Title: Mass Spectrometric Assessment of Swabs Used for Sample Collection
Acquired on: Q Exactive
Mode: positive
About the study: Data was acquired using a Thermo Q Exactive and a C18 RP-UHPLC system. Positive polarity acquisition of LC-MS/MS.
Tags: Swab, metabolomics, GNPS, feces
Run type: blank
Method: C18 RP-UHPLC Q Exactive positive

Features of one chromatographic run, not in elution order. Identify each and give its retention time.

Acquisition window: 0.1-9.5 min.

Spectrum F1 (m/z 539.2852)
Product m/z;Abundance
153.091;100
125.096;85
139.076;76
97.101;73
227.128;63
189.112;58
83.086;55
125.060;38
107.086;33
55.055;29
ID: The ion is C28H43O10+. (p = 0.93). RT = 312 s

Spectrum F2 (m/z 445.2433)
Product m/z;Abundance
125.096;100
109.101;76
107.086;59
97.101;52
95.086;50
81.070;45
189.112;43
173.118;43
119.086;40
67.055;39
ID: Assigned ions: 109.101 C8H13+, 107.086 C8H11+, 97.101 C7H13+. Tentative composition C22H37O9+. (p = 0.81). RT = 320 s

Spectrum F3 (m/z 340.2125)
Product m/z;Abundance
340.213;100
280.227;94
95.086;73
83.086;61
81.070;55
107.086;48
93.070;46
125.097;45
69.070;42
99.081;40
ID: The ion is C18H30NO5+. (p = 0.91). RT = 303 s

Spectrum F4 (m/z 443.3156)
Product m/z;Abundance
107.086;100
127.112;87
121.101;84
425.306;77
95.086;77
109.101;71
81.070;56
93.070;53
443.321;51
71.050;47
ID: Fragment formulas: 425.306 C28H41O3+, 109.101 C8H13+, 107.086 C8H11+, 95.086 C7H11+, 93.070 C7H9+, 81.070 C6H9+. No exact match. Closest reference: Ergosterol peroxide, CC(C)C(C)C=CC(C)C1CCC2C1(C)CCC1C23C=CC2(CC(O)CCC12C)OO3 ([M+H]+ 429.3363), shifted by +13.9793 (+O -H2). Likely C28H42O4, observed as [M+H]+. The scaffold is a hypothesis. RT = 321 s

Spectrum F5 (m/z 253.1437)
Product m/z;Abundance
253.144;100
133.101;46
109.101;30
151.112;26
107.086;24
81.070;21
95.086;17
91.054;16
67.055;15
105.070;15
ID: Main product ions: 151.112 C10H15O+, 109.101 C8H13+. The ion is C14H21O4+. (p = 0.99). RT = 302 s

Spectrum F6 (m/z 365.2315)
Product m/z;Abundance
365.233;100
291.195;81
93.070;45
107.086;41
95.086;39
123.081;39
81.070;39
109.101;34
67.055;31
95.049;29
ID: Assigned ions: 291.195 C18H27O3+, 107.086 C8H11+, 93.070 C7H9+. Formula only (level 4): ion C21H33O5+; adduct uncertain. RT = 309 s

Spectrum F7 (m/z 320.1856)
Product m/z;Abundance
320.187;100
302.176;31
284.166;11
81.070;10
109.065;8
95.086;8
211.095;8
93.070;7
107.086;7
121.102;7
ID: The ion is C18H26NO4+. (p = 0.98). RT = 290 s

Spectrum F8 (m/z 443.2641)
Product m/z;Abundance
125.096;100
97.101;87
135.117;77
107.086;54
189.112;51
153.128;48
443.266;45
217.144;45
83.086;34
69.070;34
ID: The ion is C23H39O8+. (p = 0.93). RT = 308 s

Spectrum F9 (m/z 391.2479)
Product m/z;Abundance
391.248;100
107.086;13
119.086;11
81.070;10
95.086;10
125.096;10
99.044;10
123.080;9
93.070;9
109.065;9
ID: Tentative composition C23H35O5+. (p = 0.86). RT = 300 s

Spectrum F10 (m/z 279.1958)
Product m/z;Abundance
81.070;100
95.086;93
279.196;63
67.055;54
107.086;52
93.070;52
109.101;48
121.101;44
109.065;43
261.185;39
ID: Main product ions: 95.086 C7H11+, 81.070 C6H9+. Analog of FA 18:3;O; mass difference -16.0313, -CH4. Ion C17H27O3+, neutral C17H26O3. The scaffold is a hypothesis. RT = 284 s

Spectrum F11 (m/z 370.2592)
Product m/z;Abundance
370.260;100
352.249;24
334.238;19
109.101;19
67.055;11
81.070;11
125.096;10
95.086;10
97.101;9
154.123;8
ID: The ion is C20H36NO5+. (p = 0.99). RT = 288 s

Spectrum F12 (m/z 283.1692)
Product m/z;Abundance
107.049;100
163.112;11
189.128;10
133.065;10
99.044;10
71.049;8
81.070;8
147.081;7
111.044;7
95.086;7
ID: Peaks explained: 189.128 C13H17O+, 163.112 C11H15O+, 107.049 C7H7O+. The ion is C19H23O2+. (p = 0.97). RT = 278 s

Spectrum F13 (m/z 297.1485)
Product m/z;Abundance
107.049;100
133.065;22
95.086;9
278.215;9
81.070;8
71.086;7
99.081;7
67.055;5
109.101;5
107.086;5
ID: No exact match. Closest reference: 1,7-bis(4-hydroxyphenyl)heptan-3-one, O=C(CCCCc1ccc(O)cc1)CCc1ccc(O)cc1 ([M+H]+ 299.1642), shifted by -2.0157 (-H2). Formula C19H20O3, [M+H]+. Treat the relationship as a lead only. RT = 282 s

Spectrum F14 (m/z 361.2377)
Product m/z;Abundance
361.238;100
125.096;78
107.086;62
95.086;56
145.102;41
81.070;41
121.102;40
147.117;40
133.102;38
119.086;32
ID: The ion is C22H33O4+. (p = 0.97). RT = 289 s

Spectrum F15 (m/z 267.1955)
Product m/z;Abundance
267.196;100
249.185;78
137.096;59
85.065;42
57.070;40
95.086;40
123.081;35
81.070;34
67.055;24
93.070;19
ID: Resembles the [M+H]+ spectrum of FA 18:3;O (m/z 295.2268); the precursor differs by -C2H4. Ion C16H27O3+, neutral C16H26O3. Probably C2H4 fewer (chain two carbons shorter); the site is not known. The scaffold is a hypothesis. RT = 315 s

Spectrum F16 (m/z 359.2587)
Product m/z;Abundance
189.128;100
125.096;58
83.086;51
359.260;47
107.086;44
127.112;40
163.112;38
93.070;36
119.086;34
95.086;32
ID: Main product ions: 189.128 C13H17O+, 127.112 C8H15O+, 107.086 C8H11+, 83.086 C6H11+. Tentative composition C23H35O3+. (p = 0.78). RT = 291 s

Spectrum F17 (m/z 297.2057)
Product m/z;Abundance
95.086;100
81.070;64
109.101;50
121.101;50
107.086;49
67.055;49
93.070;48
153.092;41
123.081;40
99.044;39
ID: Level 3: related to FA 18:3;O, with +O -CH2 (+1.9793 Da). Formula C17H28O4, [M+H]+. Treat the relationship as a lead only. RT = 294 s

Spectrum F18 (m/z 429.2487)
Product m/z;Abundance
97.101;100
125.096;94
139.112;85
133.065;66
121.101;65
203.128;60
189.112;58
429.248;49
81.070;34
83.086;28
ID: The ion is C22H37O8+. (p = 0.98). RT = 288 s

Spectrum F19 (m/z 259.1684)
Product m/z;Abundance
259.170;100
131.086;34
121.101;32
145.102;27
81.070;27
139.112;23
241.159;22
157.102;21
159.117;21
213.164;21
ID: The ion is C17H23O2+. (p = 1.00). RT = 289 s

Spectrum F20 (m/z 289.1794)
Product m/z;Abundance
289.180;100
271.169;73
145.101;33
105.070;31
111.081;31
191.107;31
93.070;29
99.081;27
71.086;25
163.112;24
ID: Peaks explained: 271.169 C18H23O2+, 191.107 C12H15O2+, 145.101 C11H13+, 111.081 C7H11O+, 105.070 C8H9+, 93.070 C7H9+. The ion is C18H25O3+. (p = 0.99). RT = 285 s

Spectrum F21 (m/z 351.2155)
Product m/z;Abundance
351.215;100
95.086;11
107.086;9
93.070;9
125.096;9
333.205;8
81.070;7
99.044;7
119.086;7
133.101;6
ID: Peaks explained: 107.086 C8H11+, 95.086 C7H11+, 93.070 C7H9+. Tentative composition C20H31O5+. (p = 0.75). RT = 289 s

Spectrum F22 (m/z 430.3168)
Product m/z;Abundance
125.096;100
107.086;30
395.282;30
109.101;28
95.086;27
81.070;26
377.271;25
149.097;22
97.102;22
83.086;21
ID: Assigned ions: 377.271 C23H37O4+, 149.097 C10H13O+, 109.101 C8H13+, 107.086 C8H11+, 95.086 C7H11+, 81.070 C6H9+. C23H44NO6+; most likely C23H40O6 as [M+NH4]+. No structure assigned. (p = 0.94). RT = 296 s

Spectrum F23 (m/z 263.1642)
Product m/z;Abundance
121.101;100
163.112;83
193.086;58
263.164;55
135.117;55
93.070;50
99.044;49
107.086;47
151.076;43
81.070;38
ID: Peaks explained: 193.086 C11H13O3+, 163.112 C11H15O+, 135.117 C10H15+. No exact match. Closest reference: FA 18:3;O2 ([M+H-H2O]+ 293.2111), shifted by -30.0470 (-C2H6). That gives C16H23O3+. The scaffold is a hypothesis. RT = 291 s

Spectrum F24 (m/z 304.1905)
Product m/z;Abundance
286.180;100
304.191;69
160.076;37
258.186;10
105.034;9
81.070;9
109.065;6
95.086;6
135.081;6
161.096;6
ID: The ion is C18H26NO3+. (p = 0.98). RT = 277 s

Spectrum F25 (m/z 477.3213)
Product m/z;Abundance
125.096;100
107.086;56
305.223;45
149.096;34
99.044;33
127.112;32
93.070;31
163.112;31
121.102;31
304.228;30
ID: The ion is C28H45O6+. (p = 0.95). RT = 293 s

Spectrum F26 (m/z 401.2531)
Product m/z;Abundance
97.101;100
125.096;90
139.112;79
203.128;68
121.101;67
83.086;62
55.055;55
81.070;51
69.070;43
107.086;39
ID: C21H37O7+; most likely C21H36O7 as [M+H]+. No structure assigned. (p = 0.77). RT = 278 s.
Ranked candidates for C21H36O7 [M+H]+: Bonactin, CCC(O)CC1CCC(C(C)C(=O)OC(C)CC2CCC(C(C)C(=O)O)O2)O1: 10%; something else: 90%

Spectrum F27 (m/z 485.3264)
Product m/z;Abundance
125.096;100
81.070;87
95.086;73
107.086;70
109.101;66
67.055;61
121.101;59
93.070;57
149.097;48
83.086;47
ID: The ion is C30H45O5+. (p = 1.00). RT = 296 s

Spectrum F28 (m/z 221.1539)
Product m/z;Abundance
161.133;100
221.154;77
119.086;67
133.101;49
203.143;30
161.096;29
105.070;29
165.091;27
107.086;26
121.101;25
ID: The ion is C14H21O2+. (p = 1.00). RT = 299 s

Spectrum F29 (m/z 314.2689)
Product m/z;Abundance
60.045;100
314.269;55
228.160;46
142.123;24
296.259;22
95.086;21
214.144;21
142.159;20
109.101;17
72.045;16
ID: Main product ions: 296.259 C18H34NO2+, 228.160 C12H22NO3+, 214.144 C11H20NO3+, 142.123 C8H16NO+, 95.086 C7H11+, 60.045 C2H6NO+. The ion is C18H36NO3+. (p = 1.00). RT = 276 s

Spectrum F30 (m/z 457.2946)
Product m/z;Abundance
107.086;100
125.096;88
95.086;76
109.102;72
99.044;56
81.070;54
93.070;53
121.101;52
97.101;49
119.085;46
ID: Fragment formulas: 109.102 C8H13+, 107.086 C8H11+, 99.044 C5H7O2+, 95.086 C7H11+, 93.070 C7H9+, 81.070 C6H9+. The ion is C28H41O5+. (p = 0.98). RT = 296 s

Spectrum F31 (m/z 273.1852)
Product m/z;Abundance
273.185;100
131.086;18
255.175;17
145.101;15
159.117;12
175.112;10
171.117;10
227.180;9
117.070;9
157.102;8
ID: The ion is C18H25O2+. (p = 1.00). RT = 305 s

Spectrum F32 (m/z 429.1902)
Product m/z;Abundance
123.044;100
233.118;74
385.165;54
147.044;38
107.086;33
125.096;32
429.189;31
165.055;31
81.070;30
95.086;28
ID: Tentative composition C24H29O7+. (p = 0.60). RT = 274 s
